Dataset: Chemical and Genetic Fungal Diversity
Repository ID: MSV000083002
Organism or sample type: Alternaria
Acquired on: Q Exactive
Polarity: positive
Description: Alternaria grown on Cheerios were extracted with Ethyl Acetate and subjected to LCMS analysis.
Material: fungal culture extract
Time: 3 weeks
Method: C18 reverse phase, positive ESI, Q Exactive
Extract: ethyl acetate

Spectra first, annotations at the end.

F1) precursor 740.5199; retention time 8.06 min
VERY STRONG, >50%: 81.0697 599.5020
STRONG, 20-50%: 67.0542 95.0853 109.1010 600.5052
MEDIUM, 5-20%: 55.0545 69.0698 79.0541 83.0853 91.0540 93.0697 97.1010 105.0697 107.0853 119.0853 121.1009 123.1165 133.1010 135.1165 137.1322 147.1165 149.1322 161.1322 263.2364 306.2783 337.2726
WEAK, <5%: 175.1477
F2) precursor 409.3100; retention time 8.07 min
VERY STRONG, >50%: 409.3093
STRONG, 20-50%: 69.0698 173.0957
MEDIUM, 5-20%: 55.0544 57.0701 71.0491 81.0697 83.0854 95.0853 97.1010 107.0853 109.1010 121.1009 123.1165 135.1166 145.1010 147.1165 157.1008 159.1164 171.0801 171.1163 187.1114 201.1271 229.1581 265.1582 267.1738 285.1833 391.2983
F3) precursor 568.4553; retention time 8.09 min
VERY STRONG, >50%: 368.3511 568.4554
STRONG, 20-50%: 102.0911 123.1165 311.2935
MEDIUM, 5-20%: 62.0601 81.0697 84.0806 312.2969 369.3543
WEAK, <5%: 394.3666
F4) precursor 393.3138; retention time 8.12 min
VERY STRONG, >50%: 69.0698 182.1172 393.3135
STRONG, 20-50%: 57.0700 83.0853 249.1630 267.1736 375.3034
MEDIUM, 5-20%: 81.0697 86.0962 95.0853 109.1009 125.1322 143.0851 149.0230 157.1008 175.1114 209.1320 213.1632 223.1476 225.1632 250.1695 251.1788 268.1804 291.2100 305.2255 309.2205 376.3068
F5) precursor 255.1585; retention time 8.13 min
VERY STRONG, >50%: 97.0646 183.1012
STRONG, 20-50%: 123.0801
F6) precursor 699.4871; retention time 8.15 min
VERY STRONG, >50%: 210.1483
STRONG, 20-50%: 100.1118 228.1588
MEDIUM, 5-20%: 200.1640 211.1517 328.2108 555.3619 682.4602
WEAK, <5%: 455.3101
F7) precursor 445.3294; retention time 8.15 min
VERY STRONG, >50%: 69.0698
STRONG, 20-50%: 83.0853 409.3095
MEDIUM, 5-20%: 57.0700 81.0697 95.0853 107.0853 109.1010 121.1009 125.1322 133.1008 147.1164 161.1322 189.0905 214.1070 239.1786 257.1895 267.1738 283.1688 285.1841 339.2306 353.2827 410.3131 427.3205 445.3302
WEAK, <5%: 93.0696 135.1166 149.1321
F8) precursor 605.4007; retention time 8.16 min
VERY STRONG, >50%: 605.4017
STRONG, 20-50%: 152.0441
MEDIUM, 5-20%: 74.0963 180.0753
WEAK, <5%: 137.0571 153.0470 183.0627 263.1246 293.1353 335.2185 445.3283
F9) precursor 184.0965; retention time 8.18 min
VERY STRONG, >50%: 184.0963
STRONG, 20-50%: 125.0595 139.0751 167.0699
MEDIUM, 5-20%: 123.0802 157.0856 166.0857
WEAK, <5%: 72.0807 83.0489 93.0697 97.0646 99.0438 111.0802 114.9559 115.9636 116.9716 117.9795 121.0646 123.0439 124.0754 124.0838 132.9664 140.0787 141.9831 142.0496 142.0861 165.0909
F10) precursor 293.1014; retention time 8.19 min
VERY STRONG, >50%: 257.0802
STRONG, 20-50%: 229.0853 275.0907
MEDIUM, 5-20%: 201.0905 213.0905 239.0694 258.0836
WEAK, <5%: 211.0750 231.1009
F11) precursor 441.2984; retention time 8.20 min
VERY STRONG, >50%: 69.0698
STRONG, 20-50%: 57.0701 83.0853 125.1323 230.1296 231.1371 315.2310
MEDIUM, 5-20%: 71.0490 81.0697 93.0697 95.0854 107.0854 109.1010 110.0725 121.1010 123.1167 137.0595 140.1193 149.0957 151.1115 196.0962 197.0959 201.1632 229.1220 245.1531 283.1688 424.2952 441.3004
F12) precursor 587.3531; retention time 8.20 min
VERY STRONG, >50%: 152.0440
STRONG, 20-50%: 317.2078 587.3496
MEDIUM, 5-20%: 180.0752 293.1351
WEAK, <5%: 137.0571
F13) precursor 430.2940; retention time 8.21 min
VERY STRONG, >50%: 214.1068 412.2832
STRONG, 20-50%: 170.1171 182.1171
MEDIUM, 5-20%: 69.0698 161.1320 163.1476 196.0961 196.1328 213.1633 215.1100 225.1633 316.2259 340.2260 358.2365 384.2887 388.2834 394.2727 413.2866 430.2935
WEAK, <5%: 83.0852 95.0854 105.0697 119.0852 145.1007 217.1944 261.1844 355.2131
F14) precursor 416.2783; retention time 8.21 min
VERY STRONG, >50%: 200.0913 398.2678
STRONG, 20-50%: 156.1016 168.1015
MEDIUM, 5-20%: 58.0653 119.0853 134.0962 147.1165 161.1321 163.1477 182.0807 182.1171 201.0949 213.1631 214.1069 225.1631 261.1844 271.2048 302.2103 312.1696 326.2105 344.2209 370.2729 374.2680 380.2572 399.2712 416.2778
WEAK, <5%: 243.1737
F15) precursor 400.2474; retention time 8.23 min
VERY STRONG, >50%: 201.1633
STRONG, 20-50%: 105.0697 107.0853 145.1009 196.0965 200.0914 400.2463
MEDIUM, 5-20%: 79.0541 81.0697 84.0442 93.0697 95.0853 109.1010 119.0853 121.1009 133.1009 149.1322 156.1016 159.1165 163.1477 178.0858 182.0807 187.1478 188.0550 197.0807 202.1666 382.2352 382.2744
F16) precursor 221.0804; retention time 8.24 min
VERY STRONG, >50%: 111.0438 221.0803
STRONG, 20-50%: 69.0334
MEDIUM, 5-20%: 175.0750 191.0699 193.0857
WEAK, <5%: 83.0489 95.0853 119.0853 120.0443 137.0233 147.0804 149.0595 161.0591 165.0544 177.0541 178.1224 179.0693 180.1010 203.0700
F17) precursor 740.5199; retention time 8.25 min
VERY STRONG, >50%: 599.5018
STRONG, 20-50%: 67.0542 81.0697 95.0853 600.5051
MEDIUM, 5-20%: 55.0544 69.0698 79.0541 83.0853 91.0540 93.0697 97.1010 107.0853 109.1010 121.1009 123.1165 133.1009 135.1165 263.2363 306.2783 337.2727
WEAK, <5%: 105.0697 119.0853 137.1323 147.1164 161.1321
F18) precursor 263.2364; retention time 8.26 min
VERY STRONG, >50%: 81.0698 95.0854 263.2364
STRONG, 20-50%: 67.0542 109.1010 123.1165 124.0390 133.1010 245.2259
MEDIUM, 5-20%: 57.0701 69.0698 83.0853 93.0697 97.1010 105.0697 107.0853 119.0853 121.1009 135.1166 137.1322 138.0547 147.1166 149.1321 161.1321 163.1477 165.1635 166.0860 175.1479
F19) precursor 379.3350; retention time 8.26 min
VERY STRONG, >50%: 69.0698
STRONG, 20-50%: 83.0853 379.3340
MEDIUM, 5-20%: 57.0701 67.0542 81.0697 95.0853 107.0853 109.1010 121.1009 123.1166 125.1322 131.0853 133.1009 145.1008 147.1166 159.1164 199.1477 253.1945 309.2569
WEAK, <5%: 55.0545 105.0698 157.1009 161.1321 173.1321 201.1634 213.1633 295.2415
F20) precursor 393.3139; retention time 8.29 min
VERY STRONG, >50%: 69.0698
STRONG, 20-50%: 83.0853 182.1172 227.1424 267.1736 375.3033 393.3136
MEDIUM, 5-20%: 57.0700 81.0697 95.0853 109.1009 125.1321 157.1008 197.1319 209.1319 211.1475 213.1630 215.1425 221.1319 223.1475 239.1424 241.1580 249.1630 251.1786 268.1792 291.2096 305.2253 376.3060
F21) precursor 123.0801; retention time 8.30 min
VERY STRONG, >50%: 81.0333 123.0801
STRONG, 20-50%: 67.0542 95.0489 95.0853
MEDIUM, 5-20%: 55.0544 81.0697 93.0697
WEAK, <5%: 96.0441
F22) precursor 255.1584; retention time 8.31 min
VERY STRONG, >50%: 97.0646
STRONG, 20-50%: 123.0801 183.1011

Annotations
F1 (740.5199): Fragments are those of a phosphatidylethanolamine. Mass fits PE 36:4, C41H74NO8P, as [M+H]+.
Peak formulas, by exact mass: 599.5020: C39H67O4+; 337.2726: C21H37O3+; 306.2783: C20H36NO+; 263.2364: C18H31O+; 175.1477: C13H19+; 161.1322: C12H17+; 149.1322: C11H17+; 147.1165: C11H15+; 137.1322: C10H17+; 135.1165: C10H15+; 133.1010: C10H13+; 123.1165: C9H15+; 121.1009: C9H13+; 119.0853: C9H11+; 109.1010: C8H13+; 107.0853: C8H11+; 105.0697: C8H9+; 97.1010: C7H13+; 95.0853: C7H11+; 93.0697: C7H9+; 91.0540: C7H7+; 83.0853: C6H11+; 81.0697: C6H9+; 79.0541: C6H7+; 69.0698: C5H9+; 67.0542: C5H7+; 55.0545: C4H7+
F2 (409.3100): The ion is C28H41O2+. Confidence 0.93.
Peak formulas, by exact mass: 409.3093: C28H41O2+ (precursor); 391.2983: C28H39O+ loss of H2O; 285.1833: C19H25O2+; 267.1738: C19H23O+; 265.1582: C19H21O+; 229.1581: C16H21O+; 201.1271: C14H17O+; 187.1114: C13H15O+; 173.0957: C12H13O+; 171.1163: C13H15+; 171.0801: C12H11O+; 159.1164: C12H15+; 157.1008: C12H13+; 147.1165: C11H15+; 145.1010: C11H13+; 135.1166: C10H15+; 123.1165: C9H15+; 121.1009: C9H13+; 109.1010: C8H13+; 107.0853: C8H11+; 97.1010: C7H13+; 95.0853: C7H11+; 83.0854: C6H11+; 81.0697: C6H9+; 71.0491: C4H7O+; 69.0698: C5H9+; 57.0701: C4H9+; 55.0544: C4H7+
F3 (568.4553): The ion is C33H62NO6+. Likely class: Fatty Acyls.
Peak formulas, by exact mass: 568.4554: C33H62NO6+ (precursor); 394.3666: C25H48NO2+; 368.3511: C23H46NO2+; 311.2935: C20H39O2+; 123.1165: C9H15+; 102.0911: C5H12NO+; 84.0806: C5H10N+; 81.0697: C6H9+; 62.0601: C2H8NO+
F4 (393.3138): The ion is C28H41O+. Likely class: Steroids and steroid derivatives.
Peak formulas, by exact mass: 393.3135: C28H41O+ (precursor); 375.3034: C28H39+ loss of H2O; 309.2205: C22H29O+ loss of C6H12; 305.2255: C23H29+ loss of C5H12O; 291.2100: C22H27+; 267.1736: C19H23O+; 251.1788: C19H23+; 249.1630: C19H21+; 225.1632: C17H21+; 223.1476: C17H19+; 213.1632: C16H21+; 209.1320: C16H17+; 175.1114: C12H15O+; 157.1008: C12H13+; 143.0851: C11H11+; 125.1322: C9H17+; 109.1009: C8H13+; 95.0853: C7H11+; 83.0853: C6H11+; 81.0697: C6H9+; 69.0698: C5H9+; 57.0700: C4H9+
F5 (255.1585): Best ion formula, uncertain: C14H23O4+.
Peak formulas, by exact mass: 183.1012: C10H15O3+ loss of C4H8O; 123.0801: C8H11O+; 97.0646: C6H9O+
F6 (699.4871): Neutral formula C36H63N3O9 ([M+NH4]+); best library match Enniatin A, SMILES C(C)C(C)C1C(=O)OC(C(C)C)C(=O)N(C)C(C(C)CC)C(=O)OC(C(C)C)C(=O)N(C)C(C(C)CC)C(=O)OC(C(C)C)C(=O)N1C. Regioisomers cannot be ruled out by MS2. Class: Organic acids and derivatives / Peptidomimetics.
Peak formulas, by exact mass: 682.4602: C36H64N3O9+ loss of NH3; 555.3619: C29H51N2O8+; 455.3101: C24H43N2O6+; 328.2108: C17H30NO5+; 228.1588: C12H22NO3+; 210.1483: C12H20NO2+; 200.1640: C11H22NO2+; 100.1118: C6H14N+
F7 (445.3294): The ion is C28H45O4+.
Peak formulas, by exact mass: 445.3302: C28H45O4+ (precursor); 427.3205: C28H43O3+ loss of H2O; 409.3095: C28H41O2+ loss of 2 H2O; 353.2827: C25H37O+ loss of C3H8O3; 285.1841: C19H25O2+; 257.1895: C18H25O+; 239.1786: C18H23+; 189.0905: C12H13O2+; 161.1322: C12H17+; 149.1321: C11H17+; 147.1164: C11H15+; 135.1166: C10H15+; 133.1008: C10H13+; 125.1322: C9H17+; 121.1009: C9H13+; 109.1010: C8H13+; 107.0853: C8H11+; 95.0853: C7H11+; 93.0696: C7H9+; 83.0853: C6H11+; 81.0697: C6H9+; 69.0698: C5H9+; 57.0700: C4H9+
F8 (605.4007): No annotation.
F9 (184.0965): Likely formula C9H13NO3 ([M+H]+, ion C9H14NO3+).
Structure candidates for C9H13NO3 [M+H]+, most likely first: 3-Aipta, CC(=O)C1=C(O)C(C(C)C)NC1=O, p=0.15; something else, p=0.85
Peak formulas, by exact mass: 184.0963: C9H14NO3+ (precursor); 167.0699: C9H11O3+ loss of NH3; 166.0857: C9H12NO2+ loss of H2O; 157.0856: C8H13O3+ loss of HCN; 142.0861: C7H12NO2+ loss of C2H2O; 142.0496: C6H8NO3+ loss of C3H6; 139.0751: C8H11O2+ loss of CH3NO; 125.0595: C7H9O2+ loss of C2H5NO; 124.0754: C7H10NO+ loss of C2H4O2; 123.0802: C8H11O+ loss of CH3NO2; 123.0439: C7H7O2+ loss of C2H7NO; 121.0646: C8H9O+ loss of CH5NO2; 111.0802: C7H11O+ loss of C2H3NO2; 99.0438: C5H7O2+ loss of C4H7NO; 97.0646: C6H9O+ loss of C3H5NO2; 93.0697: C7H9+ loss of C2H5NO3; 83.0489: C5H7O+; 72.0807: C4H10N+
F10 (293.1014): [M+H]+, C15H16O6, COc1cc(O)c2c(c1)C1=CC(O)C(O)CC1(C)OC2=O, Altenuene [level 2]. Belongs to Benzopyrans.
Peak formulas, by exact mass: 275.0907: C15H15O5+ loss of H2O; 257.0802: C15H13O4+ loss of 2 H2O; 239.0694: C15H11O3+ loss of 3 H2O; 231.1009: C14H15O3+ loss of CH2O3; 229.0853: C14H13O3+ loss of CH2O2 + H2O; 213.0905: C14H13O2+ loss of CH4O4; 211.0750: C14H11O2+ loss of CH6O4; 201.0905: C13H13O2+ loss of C2H4O4
F11 (441.2984): The ion is C28H41O4+. Confidence 0.94.
Peak formulas, by exact mass: 441.3004: C28H41O4+ (precursor); 315.2310: C21H31O2+; 283.1688: C19H23O2+; 245.1531: C16H21O2+; 231.1371: C15H19O2+; 230.1296: C15H18O2+•; 229.1220: C15H17O2+; 201.1632: C15H21+; 197.0959: C14H13O+; 151.1115: C10H15O+; 149.0957: C10H13O+; 137.0595: C8H9O2+; 125.1323: C9H17+; 123.1167: C9H15+; 121.1010: C9H13+; 109.1010: C8H13+; 107.0854: C8H11+; 95.0854: C7H11+; 93.0697: C7H9+; 83.0853: C6H11+; 81.0697: C6H9+; 71.0490: C4H7O+; 69.0698: C5H9+; 57.0701: C4H9+
F12 (587.3531): Not annotated.
F13 (430.2940): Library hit: CCC(C)c1c(O)c(C(=O)C2C3C(C)CC(C)CC3C=CC2C2(C)OC2C)c(O)n1C; C26H39NO4; [M+H]+.
Peak formulas, by exact mass: 430.2935: C26H40NO4+ (precursor); 412.2832: C26H38NO3+ loss of H2O; 394.2727: C26H36NO2+ loss of 2 H2O; 388.2834: C24H38NO3+ loss of C2H2O; 384.2887: C25H38NO2+ loss of CH2O2; 358.2365: C22H32NO3+ loss of C4H8O; 340.2260: C22H30NO2+ loss of C4H10O2; 316.2259: C20H30NO2+; 261.1844: C17H25O2+; 225.1633: C17H21+; 217.1944: C16H25+; 214.1068: C10H16NO4+; 213.1633: C16H21+; 196.1328: C11H18NO2+; 196.0961: C10H14NO3+; 182.1171: C10H16NO2+; 170.1171: C9H16NO2+; 163.1476: C12H19+; 161.1320: C12H17+; 145.1007: C11H13+; 119.0852: C9H11+; 105.0697: C8H9+; 95.0854: C7H11+; 69.0698: C5H9+
F14 (416.2783): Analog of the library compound (CCC(C)c1c(O)c(C(=O)C2C3C(C)CC(C)CC3C=CC2C2(C)OC2C)c(O)n1C); mass difference -14.0157, -CH2. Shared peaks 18, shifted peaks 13. Formula C25H37NO4, [M+H]+. Most simply one CH2 fewer (demethylated form or lower homolog), position undetermined. Treat the relationship as a lead only.
Peak formulas, by exact mass: 416.2778: C25H38NO4+ (precursor); 398.2678: C25H36NO3+ loss of H2O; 380.2572: C25H34NO2+ loss of 2 H2O; 374.2680: C23H36NO3+ loss of C2H2O; 370.2729: C24H36NO2+ loss of CH2O2; 344.2209: C21H30NO3+ loss of C4H8O; 326.2105: C21H28NO2+ loss of C4H10O2; 302.2103: C19H28NO2+; 261.1844: C17H25O2+; 243.1737: C17H23O+; 225.1631: C17H21+; 214.1069: C10H16NO4+; 213.1631: C16H21+; 200.0913: C9H14NO4+; 182.1171: C10H16NO2+; 182.0807: C9H12NO3+; 168.1015: C9H14NO2+; 163.1477: C12H19+; 161.1321: C12H17+; 156.1016: C8H14NO2+; 147.1165: C11H15+; 119.0853: C9H11+
F15 (400.2474): Likely formula C24H33NO4 ([M+H]+, ion C24H34NO4+). Confidence 0.98.
Structure candidates for C24H33NO4 [M+H]+, most likely first: CC=CC=CC1C=CC2CC(C)CCC2C1(C)C(=O)C1C(=O)NC(C(C)O)C1=O, p=0.17; CC=CC=CC1C=CC2CC(C)CCC2C1(C)C(=O)C1=C(O)C(CO)N(C)C1=O (in silico), p=0.07; something else, p=0.76
Peak formulas, by exact mass: 400.2463: C24H34NO4+ (precursor); 201.1633: C15H21+; 200.0914: C9H14NO4+; 197.0807: C10H13O4+; 196.0965: C10H14NO3+; 187.1478: C14H19+; 182.0807: C9H12NO3+; 178.0858: C10H12NO2+; 163.1477: C12H19+; 159.1165: C12H15+; 156.1016: C8H14NO2+; 149.1322: C11H17+; 145.1009: C11H13+; 133.1009: C10H13+; 121.1009: C9H13+; 119.0853: C9H11+; 109.1010: C8H13+; 107.0853: C8H11+; 105.0697: C8H9+; 95.0853: C7H11+; 93.0697: C7H9+; 84.0442: C4H6NO+; 81.0697: C6H9+; 79.0541: C6H7+
F16 (221.0804): The ion is C12H13O4+.
Peak formulas, by exact mass: 221.0803: C12H13O4+ (precursor); 203.0700: C12H11O3+ loss of H2O; 193.0857: C11H13O3+ loss of CO; 191.0699: C11H11O3+ loss of CH2O; 179.0693: C10H11O3+ loss of C2H2O; 177.0541: C10H9O3+ loss of C2H4O; 175.0750: C11H11O2+ loss of CH2O2; 165.0544: C9H9O3+ loss of C3H4O; 161.0591: C10H9O2+ loss of C2H4O2; 149.0595: C9H9O2+ loss of C3H4O2; 147.0804: C10H11O+ loss of C2H2O3; 137.0233: C7H5O3+ loss of C5H8O; 119.0853: C9H11+; 111.0438: C6H7O2+; 83.0489: C5H7O+; 69.0334: C4H5O+
F17 (740.5199): phosphatidylethanolamine; PE 36:4; C41H74NO8P; [M+H]+. Only the total of carbons and double bonds is known.
Peak formulas, by exact mass: 599.5018: C39H67O4+; 337.2727: C21H37O3+; 306.2783: C20H36NO+; 263.2363: C18H31O+; 161.1321: C12H17+; 147.1164: C11H15+; 137.1323: C10H17+; 135.1165: C10H15+; 133.1009: C10H13+; 123.1165: C9H15+; 121.1009: C9H13+; 119.0853: C9H11+; 109.1010: C8H13+; 107.0853: C8H11+; 105.0697: C8H9+; 97.1010: C7H13+; 95.0853: C7H11+; 93.0697: C7H9+; 91.0540: C7H7+; 83.0853: C6H11+; 81.0697: C6H9+; 79.0541: C6H7+; 69.0698: C5H9+; 67.0542: C5H7+; 55.0544: C4H7+
F18 (263.2364): The ion is C18H31O+. Likely class: Fatty Acyls. Confidence 1.00.
Peak formulas, by exact mass: 263.2364: C18H31O+ (precursor); 245.2259: C18H29+ loss of H2O; 175.1479: C13H19+ loss of C5H12O; 165.1635: C12H21+ loss of C6H10O; 163.1477: C12H19+; 161.1321: C12H17+; 149.1321: C11H17+; 147.1166: C11H15+; 137.1322: C10H17+; 135.1166: C10H15+; 133.1010: C10H13+; 123.1165: C9H15+; 121.1009: C9H13+; 119.0853: C9H11+; 109.1010: C8H13+; 107.0853: C8H11+; 105.0697: C8H9+; 97.1010: C7H13+; 95.0854: C7H11+; 93.0697: C7H9+; 83.0853: C6H11+; 81.0698: C6H9+; 69.0698: C5H9+; 67.0542: C5H7+; 57.0701: C4H9+
F19 (379.3350): The ion is C28H43+. Likely class: Steroids and steroid derivatives.
Structure candidates, most likely first: Ergosterol, CC(C)C(C)C=CC(C)C1CCC2C3=CC=C4CC(O)CCC4(C)C3CCC21C as [M+H-H2O]+, p=0.26; CC(C)C(C)C=CC(C)C1CCC2C3C(O)C=C4CC(O)CCC4(C)C3CCC12C as [M+H-2H2O]+, p=0.08; CC1=C(C=CC2=CCCC3(C)C2CCC3C(C)C=CC(C)C(C)C)CC(O)CC1 as [M+H-H2O]+, p=0.04; ergosta-7,22-diene-3beta,6beta-diol, CC(C)C(C)C=CC(C)C1CCC2C3=CC(O)C4CC(O)CCC4(C)C3CCC21C as [M+H-2H2O]+, p=0.03; something else, p=0.59
Peak formulas, by exact mass: 379.3340: C28H43+ (precursor); 309.2569: C23H33+ loss of C5H10; 295.2415: C22H31+ loss of C6H12; 253.1945: C19H25+; 213.1633: C16H21+; 201.1634: C15H21+; 199.1477: C15H19+; 173.1321: C13H17+; 161.1321: C12H17+; 159.1164: C12H15+; 157.1009: C12H13+; 147.1166: C11H15+; 145.1008: C11H13+; 133.1009: C10H13+; 131.0853: C10H11+; 125.1322: C9H17+; 123.1166: C9H15+; 121.1009: C9H13+; 109.1010: C8H13+; 107.0853: C8H11+; 105.0698: C8H9+; 95.0853: C7H11+; 83.0853: C6H11+; 81.0697: C6H9+; 69.0698: C5H9+; 67.0542: C5H7+; 57.0701: C4H9+; 55.0545: C4H7+
F20 (393.3139): The ion is C28H41O+. Likely class: Steroids and steroid derivatives. Confidence 0.96.
Peak formulas, by exact mass: 393.3136: C28H41O+ (precursor); 375.3033: C28H39+ loss of H2O; 305.2253: C23H29+ loss of C5H12O; 291.2096: C22H27+; 267.1736: C19H23O+; 251.1786: C19H23+; 249.1630: C19H21+; 241.1580: C17H21O+; 239.1424: C17H19O+; 227.1424: C16H19O+; 223.1475: C17H19+; 221.1319: C17H17+; 215.1425: C15H19O+; 213.1630: C16H21+; 211.1475: C16H19+; 209.1319: C16H17+; 197.1319: C15H17+; 157.1008: C12H13+; 125.1321: C9H17+; 109.1009: C8H13+; 95.0853: C7H11+; 83.0853: C6H11+; 81.0697: C6H9+; 69.0698: C5H9+; 57.0700: C4H9+
F21 (123.0801): The ion is C8H11O+.
Peak formulas, by exact mass: 123.0801: C8H11O+ (precursor); 95.0853: C7H11+ loss of CO; 95.0489: C6H7O+ loss of C2H4; 93.0697: C7H9+ loss of CH2O; 81.0697: C6H9+ loss of C2H2O; 81.0333: C5H5O+ loss of C3H6; 67.0542: C5H7+ loss of C3H4O; 55.0544: C4H7+ loss of C4H4O
F22 (255.1584): Best ion formula, uncertain: C14H23O4+. Confidence 0.84.
Peak formulas, by exact mass: 183.1011: C10H15O3+ loss of C4H8O; 123.0801: C8H11O+; 97.0646: C6H9O+
